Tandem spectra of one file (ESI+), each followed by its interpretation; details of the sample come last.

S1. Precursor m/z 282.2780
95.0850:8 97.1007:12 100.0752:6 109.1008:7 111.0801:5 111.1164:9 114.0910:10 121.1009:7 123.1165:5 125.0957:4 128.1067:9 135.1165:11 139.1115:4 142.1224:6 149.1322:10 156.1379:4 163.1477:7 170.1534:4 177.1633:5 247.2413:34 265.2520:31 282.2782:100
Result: Lipid FA 18:1 amide (C18H35NO, [M+H]+), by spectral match. The chain is known only by its carbons and double bonds. Compound class: fatty acid amide. RT 122 s.
Annotated peaks: 95.0850 C7H11+ | 97.1007 C7H13+ | 100.0752 C5H10NO+ | 109.1008 C8H13+ | 111.0801 C7H11O+ | 111.1164 C8H15+ | 114.0910 C6H12NO+ | 121.1009 C9H13+ | 123.1165 C9H15+ | 125.0957 C8H13O+ | 128.1067 C7H14NO+ | 135.1165 C10H15+ | 139.1115 C9H15O+ | 142.1224 C8H16NO+ | 149.1322 C11H17+ | 156.1379 C9H18NO+ | 170.1534 C10H20NO+ | 247.2413 C18H31+ | 265.2520 C18H33O+ | 282.2782 C18H36NO+ (precursor)

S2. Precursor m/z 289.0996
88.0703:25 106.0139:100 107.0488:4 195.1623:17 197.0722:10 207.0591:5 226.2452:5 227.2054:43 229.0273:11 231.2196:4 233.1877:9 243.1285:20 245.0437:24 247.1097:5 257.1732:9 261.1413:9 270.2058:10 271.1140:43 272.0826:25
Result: No confident match or formula. RT 167 s.

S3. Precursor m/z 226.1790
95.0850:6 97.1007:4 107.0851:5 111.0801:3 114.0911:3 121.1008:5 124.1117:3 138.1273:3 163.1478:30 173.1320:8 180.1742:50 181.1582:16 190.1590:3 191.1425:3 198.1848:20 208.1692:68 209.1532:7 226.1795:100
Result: Composition C13H24NO2+; not identified further. (p = 0.99). RT 259 s.
Annotated peaks: 95.0850 C7H11+ | 97.1007 C7H13+ | 107.0851 C8H11+ | 111.0801 C7H11O+ | 114.0911 C6H12NO+ | 121.1008 C9H13+ | 124.1117 C8H14N+ | 138.1273 C9H16N+ | 163.1478 C12H19+ | 173.1320 C13H17+ | 180.1742 C12H22N+ | 181.1582 C12H21O+ | 190.1590 C13H20N+ | 191.1425 C13H19O+ | 198.1848 C12H24NO+ | 208.1692 C13H22NO+ | 209.1532 C13H21O2+ | 226.1795 C13H24NO2+ (precursor)

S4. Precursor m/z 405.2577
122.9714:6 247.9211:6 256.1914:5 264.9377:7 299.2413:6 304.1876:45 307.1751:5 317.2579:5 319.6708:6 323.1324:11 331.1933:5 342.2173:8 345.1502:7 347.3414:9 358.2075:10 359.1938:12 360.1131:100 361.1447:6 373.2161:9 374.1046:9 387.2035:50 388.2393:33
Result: No annotation. RT 324 s.

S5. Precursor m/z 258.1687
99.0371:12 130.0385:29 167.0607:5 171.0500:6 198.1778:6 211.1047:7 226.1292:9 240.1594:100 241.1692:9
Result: Composition C13H24NO4+; not identified further. (p = 0.95). RT 341 s.
Annotated peaks: 240.1594 C13H22NO3+

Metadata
Source: Homo sapiens
MS platform: LTQ Orbitrap Velos
Method: lipidomics, positive mode
Treatment: MERS-CoV delta35 mutant infection
Material: Calu-3 2B4 cells
Time: 0 hours
Data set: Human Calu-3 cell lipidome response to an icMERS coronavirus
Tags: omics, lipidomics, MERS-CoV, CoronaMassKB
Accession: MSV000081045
